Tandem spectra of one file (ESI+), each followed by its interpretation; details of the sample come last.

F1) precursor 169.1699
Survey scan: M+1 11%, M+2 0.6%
50.044 / 226; 57.071 / 503 "C4H9+"; 71.086 / 494 "C5H11+ (C5H10N2 lost)"; 72.081 / 582 "C4H10N+ (C6H11N lost)"; 84.082 / 530 "C5H10N+ (C5H11N lost)"; 86.097 / 2514 "C5H12N+ (C5H9N lost)"; 100.112 / 771 "C6H14N+ (C4H7N lost)"; 132.870 / 249; 169.170 / 9999 "C10H21N2+ precursor"
Best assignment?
Ion formula C10H21N2+; adduct and structure open. Observed at 252 s.

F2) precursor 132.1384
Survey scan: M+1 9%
58.066 / 375 "C3H8N+ (C4H10O lost)"; 72.082 / 1686 "C4H10N+ (C3H8O lost)"; 86.097 / 7187 "C5H12N+ (C2H6O lost)"; 90.092 / 2976 "C4H12NO+ (C3H6 lost)"; 100.112 / 520 "C6H14N+ (CH4O lost)"; 114.128 / 615 "C7H16N+ (H2O lost)"; 115.136 / 785; 132.138 / 9999 "C7H18NO+ precursor"
What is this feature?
Ion formula C7H18NO+; adduct and structure open. Class: Organonitrogen compounds. Observed at 254 s.

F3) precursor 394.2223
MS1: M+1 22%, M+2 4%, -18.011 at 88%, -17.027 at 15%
135.080 / 3361 "C9H11O+"; 209.117 / 9999 "C12H17O3+"
Best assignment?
C21H28O6, seen as [M+NH4]+; assigned to Bisphenol A bis(2,3-dihydroxypropyl) ether, CC(C)(c1ccc(OCC(O)CO)cc1)c1ccc(OCC(O)CO)cc1. Class: Benzene and substituted derivatives. Observed at 255 s.
Candidates for C21H28O6 [M+NH4]+, with the chance of each: Bisphenol A bis(2,3-dihydroxypropyl) ether, CC(C)(c1ccc(OCC(O)CO)cc1)c1ccc(OCC(O)CO)cc1 90%; not listed 10%

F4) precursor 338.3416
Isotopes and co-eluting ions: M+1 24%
57.071 / 7529 "C4H9+"; 69.071 / 8896 "C5H9+"; 71.086 / 4057 "C5H11+"; 81.071 / 4558 "C6H9+"; 83.086 / 9843 "C6H11+"; 85.102 / 5815 "C6H13+"; 95.086 / 3845 "C7H11+"; 97.102 / 9999 "C7H13+"; 100.076 / 2793 "C5H10NO+"; 107.086 / 3493 "C8H11+"; 109.102 / 2646 "C8H13+"; 111.117 / 4812 "C8H15+"; 114.092 / 3364 "C6H12NO+"; 121.102 / 2934 "C9H13+"; 135.117 / 3759 "C10H15+"; 256.261 / 2763; 299.061 / 5024; 338.341 / 9242 "C22H44NO+ precursor"
What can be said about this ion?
Tentative: FA 22:1 amide (C22H43NO, [M+H]+). The chain is known only by its carbons and double bonds. Belongs to fatty acid amide. Observed at 255 s.

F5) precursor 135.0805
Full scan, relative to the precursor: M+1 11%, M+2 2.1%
52.040 / 312; 74.932 / 561; 93.037 / 1291; 95.050 / 774 "C6H7O+ (C3H4 lost)"; 107.050 / 6020 "C7H7O+ (C2H4 lost)"; 124.155 / 426; 135.080 / 9999 "C9H11O+ precursor"
Identity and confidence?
Ion formula C9H11O+; adduct and structure open. Possibly formed in the source. Observed at 255 s.

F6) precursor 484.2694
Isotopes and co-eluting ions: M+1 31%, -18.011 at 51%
91.055 / 1168 "C7H7+"; 135.080 / 5185 "C9H11O+"; 209.117 / 9999 "C12H17O3+"; 299.163 / 528; 325.177 / 421; 391.200 / 484
What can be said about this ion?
C28H38NO6+; most likely C28H34O6 as [M+NH4]+. No structure assigned. Class: Benzene and substituted derivatives. Observed at 258 s.
Candidates for C28H34O6 [M+NH4]+, with the chance of each: CC(C)(c1ccc(OCC(O)CO)cc1)c1ccc(OCC(O)COCc2ccccc2)cc1 (in silico) 22%; not listed 78%

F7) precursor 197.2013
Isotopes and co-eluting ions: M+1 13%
50.967 / 95; 57.071 / 135 "C4H9+"; 58.066 / 130 "C3H8N+"; 71.086 / 1709 "C5H11+"; 81.070 / 126 "C6H9+"; 83.086 / 170 "C6H11+"; 98.097 / 818 "C6H12N+ (C6H13N lost)"; 100.113 / 1700 "C6H14N+ (C6H11N lost)"; 113.997 / 108; 116.940 / 95; 127.123 / 777 "C7H15N2+ (C5H10 lost)"; 128.000 / 235; 146.012 / 115; 161.156 / 111; 174.006 / 168; 197.201 / 9999 "C12H25N2+ precursor"
Which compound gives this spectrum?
Ion formula C12H25N2+; adduct and structure open. Observed at 259 s.

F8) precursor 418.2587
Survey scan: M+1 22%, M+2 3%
55.899 / 439; 77.938 / 452; 117.055 / 1808 "C5H9O3+"; 135.081 / 4450 "C9H11O+"; 151.049 / 531; 161.096 / 760 "C11H13O+"; 173.096 / 1255 "C12H13O+"; 191.107 / 9999 "C12H15O2+"; 209.117 / 4438 "C12H17O3+"; 251.163 / 662; 402.656 / 541
Which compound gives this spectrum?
Ion formula C24H36NO5+; adduct and structure open. Class: Benzene and substituted derivatives. Observed at 259 s.

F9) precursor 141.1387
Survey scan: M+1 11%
56.050 / 1186 "C3H6N+ (C5H11N lost)"; 57.071 / 442 "C4H9+ (C4H8N2 lost)"; 58.066 / 3357 "C3H8N+ (C5H9N lost)"; 69.981 / 342; 84.081 / 886 "C5H10N+ (C3H7N lost)"; 98.097 / 365 "C6H12N+ (C2H5N lost)"; 107.853 / 309; 116.972 / 746; 117.970 / 402; 141.139 / 9999 "C8H17N2+ precursor"
What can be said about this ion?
Ion formula C8H17N2+; adduct and structure open. Observed at 259 s.

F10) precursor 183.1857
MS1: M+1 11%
57.071 / 603 "C4H9+"; 69.071 / 177 "C5H9+"; 71.086 / 1222 "C5H11+"; 84.081 / 394 "C5H10N+ (C6H13N lost)"; 86.097 / 1044 "C5H12N+ (C6H11N lost)"; 98.097 / 140 "C6H12N+ (C5H11N lost)"; 100.112 / 1614 "C6H14N+ (C5H9N lost)"; 114.131 / 120; 118.968 / 169; 142.034 / 247; 160.045 / 626; 178.056 / 307; 183.186 / 9999 "C11H23N2+ precursor"
Best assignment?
Ion formula C11H23N2+; adduct and structure open. Observed at 260 s.

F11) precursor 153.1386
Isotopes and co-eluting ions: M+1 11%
52.080 / 69; 83.061 / 209 "C4H7N2+ (C5H10 lost)"; 83.066 / 84; 124.100 / 335; 153.139 / 9999 "C9H17N2+ precursor"
What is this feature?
Ion formula C9H17N2+; adduct and structure open. Observed at 260 s.

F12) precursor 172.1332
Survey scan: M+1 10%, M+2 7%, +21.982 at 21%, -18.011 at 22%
58.066 / 1510 "C3H8N+"; 90.914 / 1463; 154.123 / 6386 "C9H16NO+ (H2O lost)"; 172.133 / 9999 "C9H18NO2+ precursor"
Annotation?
Ion formula C9H18NO2+; adduct and structure open. Observed at 261 s.

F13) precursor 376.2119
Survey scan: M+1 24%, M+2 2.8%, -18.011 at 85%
135.081 / 6142 "C9H11O+"; 161.096 / 1418 "C11H13O+"; 173.096 / 942 "C12H13O+"; 191.107 / 9999 "C12H15O2+"; 209.117 / 6498 "C12H17O3+"
What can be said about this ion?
Putatively Bisphenol A (2,3-dihydroxypropyl) glycidyl ether (C21H26O5, [M+NH4]+): CC(C)(c1ccc(OCC(O)CO)cc1)c1ccc(OCC2CO2)cc1 Regioisomers cannot be ruled out by MS2. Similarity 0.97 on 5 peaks. Observed at 261 s.

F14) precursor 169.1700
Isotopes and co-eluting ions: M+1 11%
57.071 / 320 "C4H9+"; 71.086 / 1063 "C5H11+ (C5H10N2 lost)"; 72.081 / 1166 "C4H10N+ (C6H11N lost)"; 84.081 / 426 "C5H10N+ (C5H11N lost)"; 86.097 / 2846 "C5H12N+ (C5H9N lost)"; 100.112 / 981 "C6H14N+ (C4H7N lost)"; 169.170 / 9999 "C10H21N2+ precursor"
Best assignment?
Ion formula C10H21N2+; adduct and structure open. Observed at 262 s.

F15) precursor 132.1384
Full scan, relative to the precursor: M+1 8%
58.066 / 432 "C3H8N+ (C4H10O lost)"; 72.082 / 1709 "C4H10N+ (C3H8O lost)"; 86.097 / 7187 "C5H12N+ (C2H6O lost)"; 90.092 / 3047 "C4H12NO+ (C3H6 lost)"; 100.112 / 370 "C6H14N+ (CH4O lost)"; 114.128 / 559 "C7H16N+ (H2O lost)"; 115.136 / 778; 132.138 / 9999 "C7H18NO+ precursor"
What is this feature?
Ion formula C7H18NO+; adduct and structure open. Class: Organonitrogen compounds. Observed at 263 s.

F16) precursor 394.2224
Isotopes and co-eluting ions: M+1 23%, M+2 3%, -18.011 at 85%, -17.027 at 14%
135.080 / 3564 "C9H11O+"; 209.117 / 9999 "C12H17O3+"
Which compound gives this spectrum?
C21H28O6, seen as [M+NH4]+; assigned to Bisphenol A bis(2,3-dihydroxypropyl) ether, CC(C)(c1ccc(OCC(O)CO)cc1)c1ccc(OCC(O)CO)cc1. Class: Benzene and substituted derivatives. Observed at 264 s.
Candidates for C21H28O6 [M+NH4]+, with the chance of each: Bisphenol A bis(2,3-dihydroxypropyl) ether, CC(C)(c1ccc(OCC(O)CO)cc1)c1ccc(OCC(O)CO)cc1 93%; not listed 7%

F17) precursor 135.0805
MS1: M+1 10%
93.037 / 1678; 95.050 / 912 "C6H7O+ (C3H4 lost)"; 107.050 / 5971 "C7H7O+ (C2H4 lost)"; 135.080 / 9999 "C9H11O+ precursor"
Which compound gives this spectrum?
Ion formula C9H11O+; adduct and structure open. Possibly formed in the source. Observed at 264 s.

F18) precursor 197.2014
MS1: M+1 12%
57.071 / 182 "C4H9+"; 68.925 / 107; 71.086 / 1883 "C5H11+"; 83.086 / 156 "C6H11+"; 98.097 / 836 "C6H12N+ (C6H13N lost)"; 100.113 / 1783 "C6H14N+ (C6H11N lost)"; 125.985 / 141; 127.123 / 666 "C7H15N2+ (C5H10 lost)"; 128.001 / 177; 143.995 / 215; 174.005 / 158; 180.829 / 102; 188.886 / 107; 197.201 / 9999 "C12H25N2+ precursor"
What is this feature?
Ion formula C12H25N2+; adduct and structure open. Observed at 268 s.

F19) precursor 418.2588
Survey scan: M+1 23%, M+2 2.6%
117.055 / 2112 "C5H9O3+"; 135.081 / 5234 "C9H11O+"; 173.097 / 767 "C12H13O+"; 191.107 / 9999 "C12H15O2+"; 200.892 / 606; 209.117 / 4162 "C12H17O3+"; 388.235 / 599
Best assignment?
Ion formula C24H36NO5+; adduct and structure open. Class: Benzene and substituted derivatives. Observed at 268 s.

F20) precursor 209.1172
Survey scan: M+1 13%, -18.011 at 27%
107.050 / 850 "C7H7O+"; 135.080 / 9999 "C9H11O+ (C3H6O2 lost)"; 149.023 / 2502; 167.055 / 1276; 209.117 / 1987 "C12H17O3+ precursor"
Annotation?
Ion formula C12H17O3+; adduct and structure open. Possibly formed in the source. Observed at 269 s.

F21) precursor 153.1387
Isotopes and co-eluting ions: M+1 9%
50.969 / 92; 57.961 / 75; 77.078 / 82; 83.061 / 131 "C4H7N2+ (C5H10 lost)"; 109.077 / 101 "C6H9N2+ (C3H8 lost)"; 124.100 / 315; 153.139 / 9999 "C9H17N2+ precursor"
Annotation?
Ion formula C9H17N2+; adduct and structure open. Observed at 269 s.

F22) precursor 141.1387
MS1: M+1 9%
56.050 / 1058 "C3H6N+ (C5H11N lost)"; 57.071 / 375 "C4H9+ (C4H8N2 lost)"; 58.066 / 3921 "C3H8N+ (C5H9N lost)"; 81.990 / 395; 84.081 / 1396 "C5H10N+ (C3H7N lost)"; 99.092 / 587 "C5H11N2+ (C3H6 lost)"; 112.012 / 405; 116.973 / 550; 117.970 / 599; 141.139 / 9999 "C8H17N2+ precursor"
What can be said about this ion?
Ion formula C8H17N2+; adduct and structure open. Observed at 270 s.

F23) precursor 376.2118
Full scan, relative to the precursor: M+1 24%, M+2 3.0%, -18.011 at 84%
135.080 / 6054 "C9H11O+"; 161.096 / 1324 "C11H13O+"; 173.096 / 525 "C12H13O+"; 191.107 / 9999 "C12H15O2+"; 209.117 / 7035 "C12H17O3+"
What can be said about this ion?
Neutral formula C21H26O5 ([M+NH4]+); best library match Bisphenol A (2,3-dihydroxypropyl) glycidyl ether, SMILES CC(C)(c1ccc(OCC(O)CO)cc1)c1ccc(OCC2CO2)cc1. Isomers are not excluded. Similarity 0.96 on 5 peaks. Observed at 271 s.

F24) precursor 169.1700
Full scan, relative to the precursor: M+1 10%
57.071 / 304 "C4H9+"; 69.966 / 410; 71.086 / 937 "C5H11+ (C5H10N2 lost)"; 72.081 / 653 "C4H10N+ (C6H11N lost)"; 84.081 / 757 "C5H10N+ (C5H11N lost)"; 86.097 / 3200 "C5H12N+ (C5H9N lost)"; 100.112 / 894 "C6H14N+ (C4H7N lost)"; 113.096 / 296; 148.172 / 334; 149.930 / 330; 163.818 / 341; 169.170 / 9999 "C10H21N2+ precursor"
Identity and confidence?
Ion formula C10H21N2+; adduct and structure open. Observed at 271 s.

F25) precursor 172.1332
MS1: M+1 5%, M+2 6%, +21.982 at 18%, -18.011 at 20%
69.071 / 1811 "C5H9+"; 94.947 / 2031; 128.959 / 2060; 154.123 / 9999 "C9H16NO+ (H2O lost)"; 172.133 / 8027 "C9H18NO2+ precursor"
Which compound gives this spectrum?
Ion formula C9H18NO2+; adduct and structure open. Observed at 271 s.
Candidates for C9H17NO2 [M+H]+, with the chance of each: 1-[(2R)-2-hydroxypropyl]-3-methylpiperidin-2-one, CC(O)CN1CCCC(C)C1=O 14%; not listed 86%

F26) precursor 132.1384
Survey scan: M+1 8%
58.066 / 409 "C3H8N+ (C4H10O lost)"; 72.082 / 1777 "C4H10N+ (C3H8O lost)"; 86.097 / 7289 "C5H12N+ (C2H6O lost)"; 90.092 / 2927 "C4H12NO+ (C3H6 lost)"; 100.113 / 497 "C6H14N+ (CH4O lost)"; 114.128 / 485 "C7H16N+ (H2O lost)"; 115.136 / 541; 132.138 / 9999 "C7H18NO+ precursor"
Best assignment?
Ion formula C7H18NO+; adduct and structure open. Class: Organonitrogen compounds. Observed at 272 s.

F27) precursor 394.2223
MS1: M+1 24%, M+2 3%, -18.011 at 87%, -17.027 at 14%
135.080 / 3620 "C9H11O+"; 209.117 / 9999 "C12H17O3+"
Identity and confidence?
C21H28O6, seen as [M+NH4]+; assigned to Bisphenol A bis(2,3-dihydroxypropyl) ether, CC(C)(c1ccc(OCC(O)CO)cc1)c1ccc(OCC(O)CO)cc1. Class: Benzene and substituted derivatives. Observed at 273 s.
Candidates for C21H28O6 [M+NH4]+, with the chance of each: Bisphenol A bis(2,3-dihydroxypropyl) ether, CC(C)(c1ccc(OCC(O)CO)cc1)c1ccc(OCC(O)CO)cc1 93%; not listed 7%

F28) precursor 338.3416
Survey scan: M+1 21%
57.071 / 6171 "C4H9+"; 69.071 / 5507 "C5H9+"; 71.086 / 4016 "C5H11+"; 81.071 / 3657 "C6H9+"; 83.086 / 7397 "C6H11+"; 85.102 / 2666 "C6H13+"; 95.086 / 3908 "C7H11+"; 97.102 / 6157 "C7H13+"; 100.076 / 2734 "C5H10NO+"; 109.101 / 3095 "C8H13+"; 111.117 / 3679 "C8H15+"; 114.092 / 2337 "C6H12NO+"; 121.101 / 4533 "C9H13+"; 125.133 / 2500 "C9H17+"; 135.117 / 3469 "C10H15+"; 299.062 / 5566; 303.304 / 3603 "C22H39+ (H2O + NH3 lost)"; 338.341 / 9999 "C22H44NO+ precursor"
What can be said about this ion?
[M+H]+ of FA 22:1 amide, C22H43NO. Observed at 273 s.

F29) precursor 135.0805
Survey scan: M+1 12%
59.051 / 395; 93.037 / 2184; 95.050 / 638 "C6H7O+ (C3H4 lost)"; 107.050 / 6454 "C7H7O+ (C2H4 lost)"; 135.080 / 9999 "C9H11O+ precursor"
Identity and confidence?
Ion formula C9H11O+; adduct and structure open. Possibly formed in the source. Observed at 274 s.

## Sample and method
Species: Homo sapiens
Acquired on: Thermo Scientific Q Exactive Orbitrap
Study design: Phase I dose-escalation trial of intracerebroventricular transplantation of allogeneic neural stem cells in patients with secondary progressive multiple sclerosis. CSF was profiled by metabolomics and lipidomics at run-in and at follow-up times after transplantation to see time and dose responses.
Sample: material: cerebrospinal fluid; treatment: intracerebroventricular transplantation of allogeneic neural stem cells; method: lipidomics positive mode; time: run-in end (before transplantation); clinical group: secondary progressive multiple sclerosis
Data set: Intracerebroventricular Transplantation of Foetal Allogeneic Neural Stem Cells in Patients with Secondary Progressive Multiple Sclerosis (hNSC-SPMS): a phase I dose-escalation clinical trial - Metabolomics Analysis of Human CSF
